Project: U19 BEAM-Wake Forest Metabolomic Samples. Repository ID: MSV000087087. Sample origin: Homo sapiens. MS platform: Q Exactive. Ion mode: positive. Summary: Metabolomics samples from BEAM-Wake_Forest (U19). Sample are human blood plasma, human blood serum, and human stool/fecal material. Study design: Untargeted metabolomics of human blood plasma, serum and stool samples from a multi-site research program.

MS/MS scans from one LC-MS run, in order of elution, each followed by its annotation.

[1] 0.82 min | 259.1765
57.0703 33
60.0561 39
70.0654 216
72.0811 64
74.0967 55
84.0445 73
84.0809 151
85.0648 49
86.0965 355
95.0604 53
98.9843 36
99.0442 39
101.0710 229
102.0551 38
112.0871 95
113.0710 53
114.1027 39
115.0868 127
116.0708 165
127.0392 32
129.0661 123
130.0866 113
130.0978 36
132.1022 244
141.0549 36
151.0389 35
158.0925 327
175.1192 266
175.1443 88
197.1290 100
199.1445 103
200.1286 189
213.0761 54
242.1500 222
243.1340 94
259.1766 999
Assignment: Likely formula C11H22N4O3 ([M+H]+, ion C11H23N4O3+). Confidence 0.93.
Peak assignments: 57.0703 = C4H9+; 70.0654 = C4H8N+; 72.0811 = C4H10N+; 74.0967 = C4H12N+; 84.0445 = C4H6NO+; 84.0809 = C5H10N+; 85.0648 = C5H9O+; 86.0965 = C5H12N+; 95.0604 = C5H7N2+; 99.0442 = C5H7O2+; 101.0710 = C4H9N2O+; 102.0551 = C4H8NO2+; 112.0871 = C5H10N3+; 113.0710 = C5H9N2O+; 114.1027 = C5H12N3+; 115.0868 = C5H11N2O+; 116.0708 = C5H10NO2+; 127.0392 = C6H7O3+; 129.0661 = C5H9N2O2+; 130.0866 = C6H12NO2+; 130.0978 = C5H12N3O+; 132.1022 = C6H14NO2+; 141.0549 = C7H9O3+; 158.0925 = C6H12N3O2+; 175.1192 = C6H15N4O2+ (C5H8O lost); 175.1443 = C8H19N2O2+ (C3H4N2O lost); 197.1290 = C10H17N2O2+ (CH6N2O lost); 199.1445 = C10H19N2O2+ (CH4N2O lost); 200.1286 = C10H18NO3+ (CH5N3 lost); 242.1500 = C11H20N3O3+ (NH3 lost); 259.1766 = precursor

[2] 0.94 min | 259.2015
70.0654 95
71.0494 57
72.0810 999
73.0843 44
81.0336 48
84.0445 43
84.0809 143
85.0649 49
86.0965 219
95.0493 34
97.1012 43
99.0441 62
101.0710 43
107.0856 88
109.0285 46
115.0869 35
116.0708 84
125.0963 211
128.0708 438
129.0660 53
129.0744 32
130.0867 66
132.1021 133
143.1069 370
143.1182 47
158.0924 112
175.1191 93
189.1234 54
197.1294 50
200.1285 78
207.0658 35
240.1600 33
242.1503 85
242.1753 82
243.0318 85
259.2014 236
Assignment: Likely formula C13H26N2O3 ([M+H]+, ion C13H27N2O3+). Confidence 0.95.
Peak assignments: 70.0654 = C4H8N+; 71.0494 = C4H7O+; 72.0810 = C4H10N+; 81.0336 = C5H5O+; 84.0445 = C4H6NO+; 84.0809 = C5H10N+; 85.0649 = C5H9O+; 86.0965 = C5H12N+; 97.1012 = C7H13+; 99.0441 = C5H7O2+; 101.0710 = C4H9N2O+; 107.0856 = C8H11+; 109.0285 = C6H5O2+; 116.0708 = C5H10NO2+; 125.0963 = C8H13O+; 128.0708 = C6H10NO2+; 129.0660 = C5H9N2O2+; 130.0867 = C6H12NO2+; 132.1021 = C6H14NO2+; 143.1069 = C8H15O2+; 143.1182 = C7H15N2O+; 189.1234 = C8H17N2O3+ (C5H10 lost); 197.1294 = C10H17N2O2+ (C3H10O lost); 200.1285 = C10H18NO3+ (C3H9N lost); 242.1753 = C13H24NO3+ (NH3 lost); 259.2014 = precursor
Candidates for C13H26N2O3 [M+H]+, with the chance of each: NCCCCNC(=O)CCCCCCCC(=O)O (in silico): 0.15; none of these: 0.85

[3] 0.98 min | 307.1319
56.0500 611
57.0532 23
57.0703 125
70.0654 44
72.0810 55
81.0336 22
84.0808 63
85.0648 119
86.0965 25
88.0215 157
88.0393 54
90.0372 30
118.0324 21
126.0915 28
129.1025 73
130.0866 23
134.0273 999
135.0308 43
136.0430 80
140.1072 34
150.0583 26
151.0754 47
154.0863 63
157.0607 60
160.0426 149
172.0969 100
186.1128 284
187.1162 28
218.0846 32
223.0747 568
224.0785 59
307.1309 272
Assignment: [M+H]+ of C12H22N2O5S; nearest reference N(C(=O)CCCC)C(CCSCC(N)C(=O)O)C(=O)O, or a close isomer.
Peak assignments: 56.0500 = C3H6N+; 57.0703 = C4H9+; 70.0654 = C4H8N+; 72.0810 = C4H10N+; 81.0336 = C5H5O+; 84.0808 = C5H10N+; 85.0648 = C5H9O+; 86.0965 = C5H12N+; 88.0215 = C3H6NS+; 88.0393 = C3H6NO2+; 129.1025 = C6H13N2O+; 130.0866 = C6H12NO2+; 134.0273 = C4H8NO2S+; 136.0430 = C4H10NO2S+; 150.0583 = C5H12NO2S+; 151.0754 = C9H11O2+; 154.0863 = C8H12NO2+; 160.0426 = C6H10NO2S+; 172.0969 = C8H14NO3+; 186.1128 = C9H16NO3+; 223.0747 = C7H15N2O4S+ (C5H8O lost); 307.1309 = precursor

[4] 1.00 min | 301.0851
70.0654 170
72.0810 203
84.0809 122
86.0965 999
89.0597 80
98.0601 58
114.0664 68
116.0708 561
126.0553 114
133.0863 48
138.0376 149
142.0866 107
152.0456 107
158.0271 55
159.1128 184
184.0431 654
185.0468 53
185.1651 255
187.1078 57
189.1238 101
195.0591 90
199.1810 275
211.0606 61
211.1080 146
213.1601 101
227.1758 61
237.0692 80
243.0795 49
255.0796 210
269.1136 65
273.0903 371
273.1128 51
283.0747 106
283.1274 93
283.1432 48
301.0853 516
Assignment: Likely formula C12H16N2O5S ([M+H]+, ion C12H17N2O5S+). Confidence 0.93.
Peak assignments: 70.0654 = C4H8N+; 72.0810 = C4H10N+; 84.0809 = C5H10N+; 86.0965 = C5H12N+; 89.0597 = C4H9O2+; 98.0601 = C5H8NO+; 116.0708 = C5H10NO2+; 126.0553 = C6H8NO2+; 133.0863 = C6H13O3+; 138.0376 = C7H8NS+; 142.0866 = C7H12NO2+; 158.0271 = C6H8NO2S+; 184.0431 = C8H10NO2S+; 187.1078 = C8H15N2O3+; 195.0591 = C9H11N2OS+; 211.0606 = C10H11O5+ (C2H6N2S lost); 211.1080 = C10H15N2O3+ (C2H2O2S lost); 237.0692 = C11H13N2O2S+ (CH2O2 + H2O lost); 243.0795 = C10H15N2O3S+ (C2H2O2 lost); 255.0796 = C11H15N2O3S+ (CH2O2 lost); 269.1136 = C12H17N2O5+ (S lost); 273.0903 = C11H17N2O4S+ (CO lost); 283.0747 = C12H15N2O4S+ (H2O lost); 301.0853 = precursor

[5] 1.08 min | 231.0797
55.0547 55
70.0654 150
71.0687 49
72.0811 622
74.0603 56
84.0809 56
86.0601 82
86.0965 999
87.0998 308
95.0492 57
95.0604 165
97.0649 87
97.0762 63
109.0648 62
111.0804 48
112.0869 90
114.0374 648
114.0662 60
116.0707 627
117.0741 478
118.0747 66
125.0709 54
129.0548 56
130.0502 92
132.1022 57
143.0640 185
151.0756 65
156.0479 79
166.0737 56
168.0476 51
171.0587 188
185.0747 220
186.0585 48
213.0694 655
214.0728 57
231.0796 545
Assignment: Best ion formula, uncertain: C9H15N2O3S+. Confidence 0.78.
Peak assignments: 55.0547 = C4H7+; 70.0654 = C4H8N+; 72.0811 = C4H10N+; 74.0603 = C3H8NO+; 84.0809 = C5H10N+; 86.0601 = C4H8NO+; 86.0965 = C5H12N+; 95.0492 = C6H7O+; 95.0604 = C5H7N2+; 97.0649 = C6H9O+; 97.0762 = C5H9N2+; 109.0648 = C7H9O+; 111.0804 = C7H11O+; 114.0374 = C5H8NS+; 116.0707 = C5H10NO2+; 117.0741 = C6H13S+; 125.0709 = C6H9N2O+; 129.0548 = C6H9O3+; 130.0502 = C5H8NO3+; 132.1022 = C6H14NO2+ (C3HNOS lost); 143.0640 = C6H11N2S+ (C3H4O3 lost); 151.0756 = C9H11O2+ (H4N2OS lost); 156.0479 = C7H10NOS+ (C2H5NO2 lost); 168.0476 = C8H10NOS+ (CH5NO2 lost); 171.0587 = C7H11N2OS+ (C2H4O2 lost); 185.0747 = C8H13N2OS+ (CH2O2 lost); 186.0585 = C8H12NO2S+ (CH3NO lost); 213.0694 = C9H13N2O2S+ (H2O lost); 231.0796 = precursor

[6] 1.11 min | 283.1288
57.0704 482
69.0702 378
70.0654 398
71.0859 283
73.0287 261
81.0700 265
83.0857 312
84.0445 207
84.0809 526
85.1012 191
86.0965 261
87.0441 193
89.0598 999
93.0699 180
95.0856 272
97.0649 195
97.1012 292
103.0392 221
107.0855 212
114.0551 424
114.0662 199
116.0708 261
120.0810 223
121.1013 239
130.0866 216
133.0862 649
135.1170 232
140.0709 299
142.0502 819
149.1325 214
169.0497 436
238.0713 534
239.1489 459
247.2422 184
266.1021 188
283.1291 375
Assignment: Likely formula C13H15NO5 ([M+NH4]+, ion C13H19N2O5+). Confidence 0.84.
Peak assignments: 57.0704 = C4H9+; 69.0702 = C5H9+; 70.0654 = C4H8N+; 71.0859 = C5H11+; 73.0287 = C3H5O2+; 81.0700 = C6H9+; 83.0857 = C6H11+; 84.0445 = C4H6NO+; 84.0809 = C5H10N+; 85.1012 = C6H13+; 86.0965 = C5H12N+; 87.0441 = C4H7O2+; 89.0598 = C4H9O2+; 93.0699 = C7H9+; 95.0856 = C7H11+; 97.0649 = C6H9O+; 97.1012 = C7H13+; 103.0392 = C4H7O3+; 107.0855 = C8H11+; 114.0551 = C5H8NO2+; 116.0708 = C5H10NO2+; 120.0810 = C8H10N+; 121.1013 = C9H13+; 130.0866 = C6H12NO2+; 133.0862 = C6H13O3+; 135.1170 = C10H15+; 140.0709 = C7H10NO2+; 142.0502 = C6H8NO3+; 149.1325 = C11H17+; 169.0497 = C8H9O4+; 238.0713 = C11H12NO5+ (C2H7N lost); 266.1021 = C13H16NO5+ (NH3 lost); 283.1291 = precursor

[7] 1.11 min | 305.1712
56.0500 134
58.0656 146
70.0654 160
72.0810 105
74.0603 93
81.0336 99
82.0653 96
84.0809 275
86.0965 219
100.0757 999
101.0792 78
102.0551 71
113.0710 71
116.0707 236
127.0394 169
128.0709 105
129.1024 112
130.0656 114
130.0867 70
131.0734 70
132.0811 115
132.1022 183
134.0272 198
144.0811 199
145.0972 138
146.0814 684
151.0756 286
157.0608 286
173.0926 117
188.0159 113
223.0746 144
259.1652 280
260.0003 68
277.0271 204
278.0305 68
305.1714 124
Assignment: Likely formula C13H24N2O6 ([M+H]+, ion C13H25N2O6+). Likely class: Carboxylic acids and derivatives. Confidence 0.91.
Peak assignments: 56.0500 = C3H6N+; 58.0656 = C3H8N+; 70.0654 = C4H8N+; 72.0810 = C4H10N+; 74.0603 = C3H8NO+; 81.0336 = C5H5O+; 82.0653 = C5H8N+; 84.0809 = C5H10N+; 86.0965 = C5H12N+; 100.0757 = C5H10NO+; 102.0551 = C4H8NO2+; 113.0710 = C5H9N2O+; 116.0707 = C5H10NO2+; 127.0394 = C6H7O3+; 128.0709 = C6H10NO2+; 129.1024 = C6H13N2O+; 130.0656 = C9H8N+; 130.0867 = C6H12NO2+; 132.0811 = C9H10N+; 132.1022 = C6H14NO2+; 144.0811 = C10H10N+; 145.0972 = C6H13N2O2+; 146.0814 = C6H12NO3+; 151.0756 = C9H11O2+; 157.0608 = C6H9N2O3+; 173.0926 = C7H13N2O3+; 259.1652 = C12H23N2O4+ (CH2O2 lost); 305.1714 = precursor
Candidates for C13H24N2O6 [M+H]+, with the chance of each: CCC(C)C(NC(=O)C(NC(C)C(=O)O)C(C)O)C(=O)O (in silico): 0.05; CCC(C)C(NC(=O)C(C)NC(C(=O)O)C(C)O)C(=O)O (in silico): 0.05; none of these: 0.90

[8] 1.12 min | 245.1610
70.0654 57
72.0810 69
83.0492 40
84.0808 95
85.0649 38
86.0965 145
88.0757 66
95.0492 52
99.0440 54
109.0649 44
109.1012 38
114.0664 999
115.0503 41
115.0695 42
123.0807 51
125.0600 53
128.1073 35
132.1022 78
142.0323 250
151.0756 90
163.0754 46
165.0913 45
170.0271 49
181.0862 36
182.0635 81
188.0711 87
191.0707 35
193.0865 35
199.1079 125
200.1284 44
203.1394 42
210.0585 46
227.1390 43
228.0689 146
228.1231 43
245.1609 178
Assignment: Likely formula C10H20N4O3 ([M+H]+, ion C10H21N4O3+). Confidence 0.93.
Peak assignments: 70.0654 = C4H8N+; 72.0810 = C4H10N+; 84.0808 = C5H10N+; 86.0965 = C5H12N+; 88.0757 = C4H10NO+; 95.0492 = C6H7O+; 99.0440 = C5H7O2+; 109.0649 = C7H9O+; 114.0664 = C4H8N3O+; 115.0503 = C4H7N2O2+; 123.0807 = C8H11O+; 125.0600 = C7H9O2+; 132.1022 = C6H14NO2+; 199.1079 = C9H15N2O3+ (CH6N2 lost); 203.1394 = C9H19N2O3+ (CH2N2 lost); 245.1609 = precursor
Candidates for C10H20N4O3 [M+H]+, with the chance of each: CCC(C)C(NC(=O)CN(C)C(=N)N)C(=O)O: 0.15; CC(C)CC(NC(=O)CN(C)C(=N)N)C(=O)O: 0.11; none of these: 0.74

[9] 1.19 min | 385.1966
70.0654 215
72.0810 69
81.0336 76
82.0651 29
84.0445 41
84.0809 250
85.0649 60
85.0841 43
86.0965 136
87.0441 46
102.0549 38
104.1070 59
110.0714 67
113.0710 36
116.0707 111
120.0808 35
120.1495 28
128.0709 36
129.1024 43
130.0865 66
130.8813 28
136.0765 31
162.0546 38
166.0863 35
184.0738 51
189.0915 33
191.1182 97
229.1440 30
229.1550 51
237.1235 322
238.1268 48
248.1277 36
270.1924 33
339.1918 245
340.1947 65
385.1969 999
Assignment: Best formula C18H28N2O7 as [M+H]+; not identified further.
Peak assignments: 70.0654 = C4H8N+; 72.0810 = C4H10N+; 81.0336 = C5H5O+; 82.0651 = C5H8N+; 84.0445 = C4H6NO+; 84.0809 = C5H10N+; 85.0649 = C5H9O+; 86.0965 = C5H12N+; 87.0441 = C4H7O2+; 102.0549 = C4H8NO2+; 104.1070 = C5H14NO+; 113.0710 = C5H9N2O+; 116.0707 = C5H10NO2+; 120.0808 = C8H10N+; 128.0709 = C6H10NO2+; 129.1024 = C6H13N2O+; 130.0865 = C6H12NO2+; 136.0765 = C8H10NO+; 162.0546 = C9H8NO2+; 166.0863 = C9H12NO2+; 184.0738 = C9H12O4+•; 189.0915 = C12H13O2+; 191.1182 = C11H15N2O+; 229.1440 = C12H21O4+; 229.1550 = C11H21N2O3+; 237.1235 = C12H17N2O3+; 248.1277 = C14H18NO3+; 339.1918 = C17H27N2O5+ (CH2O2 lost); 385.1969 = precursor

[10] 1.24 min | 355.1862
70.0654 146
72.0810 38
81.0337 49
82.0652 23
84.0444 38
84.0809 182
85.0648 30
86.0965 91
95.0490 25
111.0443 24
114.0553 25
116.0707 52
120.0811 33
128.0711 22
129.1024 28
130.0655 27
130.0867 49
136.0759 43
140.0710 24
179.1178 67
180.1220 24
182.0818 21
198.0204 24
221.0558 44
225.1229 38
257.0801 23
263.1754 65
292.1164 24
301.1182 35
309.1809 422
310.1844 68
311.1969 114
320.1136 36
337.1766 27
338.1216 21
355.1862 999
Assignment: Composition C17H27N2O6+; not identified further. Confidence 0.96.
Peak assignments: 70.0654 = C4H8N+; 72.0810 = C4H10N+; 81.0337 = C5H5O+; 82.0652 = C5H8N+; 84.0444 = C4H6NO+; 84.0809 = C5H10N+; 85.0648 = C5H9O+; 86.0965 = C5H12N+; 95.0490 = C6H7O+; 111.0443 = C6H7O2+; 114.0553 = C5H8NO2+; 116.0707 = C5H10NO2+; 120.0811 = C8H10N+; 128.0711 = C6H10NO2+; 129.1024 = C6H13N2O+; 130.0655 = C9H8N+; 130.0867 = C6H12NO2+; 136.0759 = C8H10NO+; 140.0710 = C7H10NO2+; 179.1178 = C10H15N2O+; 182.0818 = C9H12NO3+; 225.1229 = C11H17N2O3+; 263.1754 = C15H23N2O2+ (C2H4O4 lost); 309.1809 = C16H25N2O4+ (CH2O2 lost); 311.1969 = C16H27N2O4+ (CO2 lost); 337.1766 = C17H25N2O5+ (H2O lost); 355.1862 = precursor

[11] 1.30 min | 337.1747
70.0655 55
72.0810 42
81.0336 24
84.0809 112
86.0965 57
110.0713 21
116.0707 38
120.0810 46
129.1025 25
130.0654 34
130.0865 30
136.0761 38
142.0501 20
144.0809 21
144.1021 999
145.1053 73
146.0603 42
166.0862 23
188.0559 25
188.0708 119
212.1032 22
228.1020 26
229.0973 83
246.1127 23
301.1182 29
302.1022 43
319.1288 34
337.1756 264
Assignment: C17H25N2O5+ fits the precursor and fragments; [M+H]+ of C17H24N2O5. Structure not assigned.
Peak assignments: 70.0655 = C4H8N+; 72.0810 = C4H10N+; 84.0809 = C5H10N+; 86.0965 = C5H12N+; 120.0810 = C8H10N+; 144.1021 = C7H14NO2+; 146.0603 = C9H8NO+; 188.0708 = C11H10NO2+; 337.1756 = precursor

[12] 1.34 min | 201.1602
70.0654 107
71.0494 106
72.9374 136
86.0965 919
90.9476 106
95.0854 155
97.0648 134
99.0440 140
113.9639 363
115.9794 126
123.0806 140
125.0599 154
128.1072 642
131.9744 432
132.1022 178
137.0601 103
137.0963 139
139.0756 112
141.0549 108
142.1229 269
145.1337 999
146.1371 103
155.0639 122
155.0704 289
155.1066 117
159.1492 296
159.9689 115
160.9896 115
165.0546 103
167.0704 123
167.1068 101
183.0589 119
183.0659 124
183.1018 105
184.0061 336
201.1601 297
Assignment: Likely formula C10H20N2O2 ([M+H]+, ion C10H21N2O2+). Likely class: Carboxylic acids and derivatives. Confidence 0.93.
Peak assignments: 70.0654 = C4H8N+; 71.0494 = C4H7O+; 86.0965 = C5H12N+; 95.0854 = C7H11+; 97.0648 = C6H9O+; 99.0440 = C5H7O2+; 123.0806 = C8H11O+ (C2H10N2O lost); 128.1072 = C7H14NO+ (C3H7NO lost); 132.1022 = C6H14NO2+ (C4H7N lost); 137.0963 = C9H13O+ (CH8N2O lost); 142.1229 = C8H16NO+ (C2H5NO lost); 145.1337 = C7H17N2O+ (C3H4O lost); 155.1066 = C9H15O2+ (CH6N2 lost); 159.1492 = C8H19N2O+ (C2H2O lost); 201.1601 = precursor
Candidates for C10H20N2O2 [M+H]+, with the chance of each: CCC(=O)NCCCCCNC(C)=O (in silico): 0.13; none of these: 0.87

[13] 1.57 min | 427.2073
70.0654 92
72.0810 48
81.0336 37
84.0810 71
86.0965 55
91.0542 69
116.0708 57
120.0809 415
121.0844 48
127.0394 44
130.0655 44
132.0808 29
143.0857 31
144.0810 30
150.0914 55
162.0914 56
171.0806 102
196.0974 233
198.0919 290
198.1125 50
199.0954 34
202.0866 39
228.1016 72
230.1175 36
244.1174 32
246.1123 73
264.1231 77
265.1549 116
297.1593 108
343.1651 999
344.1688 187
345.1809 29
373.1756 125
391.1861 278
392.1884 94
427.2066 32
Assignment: Likely formula C20H30N2O8 ([M+H]+, ion C20H31N2O8+). Confidence 0.97.
Peak assignments: 70.0654 = C4H8N+; 72.0810 = C4H10N+; 84.0810 = C5H10N+; 86.0965 = C5H12N+; 91.0542 = C7H7+; 116.0708 = C5H10NO2+; 120.0809 = C8H10N+; 127.0394 = C6H7O3+; 130.0655 = C9H8N+; 150.0914 = C9H12NO+; 162.0914 = C10H12NO+; 171.0806 = C12H11O+; 196.0974 = C10H14NO3+; 198.0919 = C13H12NO+; 198.1125 = C10H16NO3+; 228.1016 = C14H14NO2+; 246.1123 = C14H16NO3+; 264.1231 = C14H18NO4+; 265.1549 = C14H21N2O3+; 297.1593 = C18H21N2O2+; 343.1651 = C19H23N2O4+ (CH8O4 lost); 373.1756 = C20H25N2O5+ (3 H2O lost); 391.1861 = C20H27N2O6+ (2 H2O lost); 427.2066 = precursor
Candidates for C20H30N2O8 [M+H]+, with the chance of each: CC(C)C(NC(=O)C(Cc1ccccc1)NCC(=O)C(O)C(O)C(O)CO)C(=O)O (in silico): 0.13; none of these: 0.87

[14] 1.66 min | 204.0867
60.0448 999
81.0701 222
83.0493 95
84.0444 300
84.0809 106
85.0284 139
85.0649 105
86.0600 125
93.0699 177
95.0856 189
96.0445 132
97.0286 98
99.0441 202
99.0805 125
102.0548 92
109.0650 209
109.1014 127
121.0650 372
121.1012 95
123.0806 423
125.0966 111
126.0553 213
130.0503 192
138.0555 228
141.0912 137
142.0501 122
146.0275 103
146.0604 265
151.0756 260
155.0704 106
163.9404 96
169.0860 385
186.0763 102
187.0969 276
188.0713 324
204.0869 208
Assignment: Composition C8H14NO5+; not identified further. Confidence 0.94.
Peak assignments: 60.0448 = C2H6NO+; 81.0701 = C6H9+; 83.0493 = C5H7O+; 84.0444 = C4H6NO+; 84.0809 = C5H10N+; 85.0284 = C4H5O2+; 85.0649 = C5H9O+; 86.0600 = C4H8NO+; 93.0699 = C7H9+; 95.0856 = C7H11+; 96.0445 = C5H6NO+; 97.0286 = C5H5O2+; 99.0441 = C5H7O2+; 99.0805 = C6H11O+; 102.0548 = C4H8NO2+; 109.0650 = C7H9O+ (CH5NO4 lost); 126.0553 = C6H8NO2+ (C2H6O3 lost); 130.0503 = C5H8NO3+ (C3H6O2 lost); 138.0555 = C7H8NO2+ (CH6O3 lost); 142.0501 = C6H8NO3+ (C2H6O2 lost); 186.0763 = C8H12NO4+ (H2O lost); 204.0869 = precursor
Candidates, with the chance of each: CC1=NC2C(O1)OC(CO)C(O)C2O as [M+H]+: 0.07; N-Acetyl-glucopyranosylamine, CC(=O)NC1OC(CO)C(O)C(O)C1O as [M+H-H2O]+: 0.06; N-acetylglucosamine, CC(=O)NC1C(O)OC(CO)C(O)C1O as [M+H-H2O]+: 0.04; none of these: 0.83

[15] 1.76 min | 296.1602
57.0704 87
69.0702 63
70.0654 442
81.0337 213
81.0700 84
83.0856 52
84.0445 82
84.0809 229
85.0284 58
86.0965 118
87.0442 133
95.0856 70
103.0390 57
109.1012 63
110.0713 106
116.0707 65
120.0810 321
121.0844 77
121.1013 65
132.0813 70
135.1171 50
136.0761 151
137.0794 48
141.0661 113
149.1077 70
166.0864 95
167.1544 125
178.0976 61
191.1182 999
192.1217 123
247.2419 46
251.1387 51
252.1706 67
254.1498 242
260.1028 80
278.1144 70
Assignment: Likely formula C14H18N2O4 ([M+NH4]+, ion C14H22N3O4+). Confidence 0.80.
Peak assignments: 57.0704 = C4H9+; 69.0702 = C5H9+; 70.0654 = C4H8N+; 81.0337 = C5H5O+; 81.0700 = C6H9+; 83.0856 = C6H11+; 84.0445 = C4H6NO+; 84.0809 = C5H10N+; 85.0284 = C4H5O2+; 86.0965 = C5H12N+; 87.0442 = C4H7O2+; 95.0856 = C7H11+; 103.0390 = C4H7O3+; 109.1012 = C8H13+; 110.0713 = C5H8N3+; 116.0707 = C5H10NO2+; 120.0810 = C8H10N+; 121.1013 = C9H13+; 132.0813 = C9H10N+; 135.1171 = C10H15+; 136.0761 = C8H10NO+; 141.0661 = C6H9N2O2+; 149.1077 = C9H13N2+; 166.0864 = C9H12NO2+; 167.1544 = C10H19N2+; 178.0976 = C9H12N3O+; 191.1182 = C11H15N2O+; 251.1387 = C13H19N2O3+ (CH3NO lost); 252.1706 = C13H22N3O2+ (CO2 lost); 254.1498 = C12H20N3O3+ (C2H2O lost)
Candidates for C14H18N2O4 [M+NH4]+, with the chance of each: 2-(2-acetamidopropanoylamino)-3-phenylpropanoic acid, CC(=O)NC(C)C(=O)NC(Cc1ccccc1)C(=O)O: 0.10; none of these: 0.90

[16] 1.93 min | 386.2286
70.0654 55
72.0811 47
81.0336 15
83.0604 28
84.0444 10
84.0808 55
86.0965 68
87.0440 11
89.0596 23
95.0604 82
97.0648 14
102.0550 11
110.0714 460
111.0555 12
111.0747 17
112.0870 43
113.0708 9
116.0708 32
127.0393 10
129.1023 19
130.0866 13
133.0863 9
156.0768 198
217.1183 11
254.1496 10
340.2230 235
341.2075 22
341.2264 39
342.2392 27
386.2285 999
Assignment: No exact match. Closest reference: a known compound, CCCCCC(C)NC(Cc1cnc[nH]1)C(=O)O ([M+H]+ 254.1863), shifted by +132.0423 (+C5H8O4). Formula C18H31N3O6, [M+H]+. The link is tentative.
Peak assignments: 83.0604 = C4H7N2+; 95.0604 = C5H7N2+; 110.0714 = C5H8N3+; 112.0870 = C5H10N3+; 156.0768 = C6H10N3O2+; 340.2230 = C17H30N3O4+ (CH2O2 lost); 342.2392 = C17H32N3O4+ (CO2 lost); 386.2285 = precursor

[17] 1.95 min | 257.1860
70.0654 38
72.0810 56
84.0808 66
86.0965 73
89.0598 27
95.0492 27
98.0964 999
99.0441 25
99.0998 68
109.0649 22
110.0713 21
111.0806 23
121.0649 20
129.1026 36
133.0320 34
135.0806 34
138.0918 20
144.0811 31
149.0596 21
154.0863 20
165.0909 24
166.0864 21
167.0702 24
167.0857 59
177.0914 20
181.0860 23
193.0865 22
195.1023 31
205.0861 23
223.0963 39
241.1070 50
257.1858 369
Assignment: Likely formula C13H24N2O3 ([M+H]+, ion C13H25N2O3+). Confidence 0.90.
Peak assignments: 72.0810 = C4H10N+; 84.0808 = C5H10N+; 86.0965 = C5H12N+; 98.0964 = C6H12N+; 257.1858 = precursor

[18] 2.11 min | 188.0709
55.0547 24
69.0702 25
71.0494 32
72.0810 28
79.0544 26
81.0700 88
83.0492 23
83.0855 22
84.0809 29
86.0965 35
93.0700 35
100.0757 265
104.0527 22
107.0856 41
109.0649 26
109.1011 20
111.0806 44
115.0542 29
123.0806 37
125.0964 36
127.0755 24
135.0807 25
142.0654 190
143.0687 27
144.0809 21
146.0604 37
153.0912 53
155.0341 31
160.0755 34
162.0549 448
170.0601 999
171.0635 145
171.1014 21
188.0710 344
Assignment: Composition C11H10NO2+; not identified further. May be an in-source fragment. Confidence 0.99.
Peak assignments: 142.0654 = C10H8N+ (CH2O2 lost); 162.0549 = C9H8NO2+ (C2H2 lost); 170.0601 = C11H8NO+ (H2O lost); 188.0710 = precursor
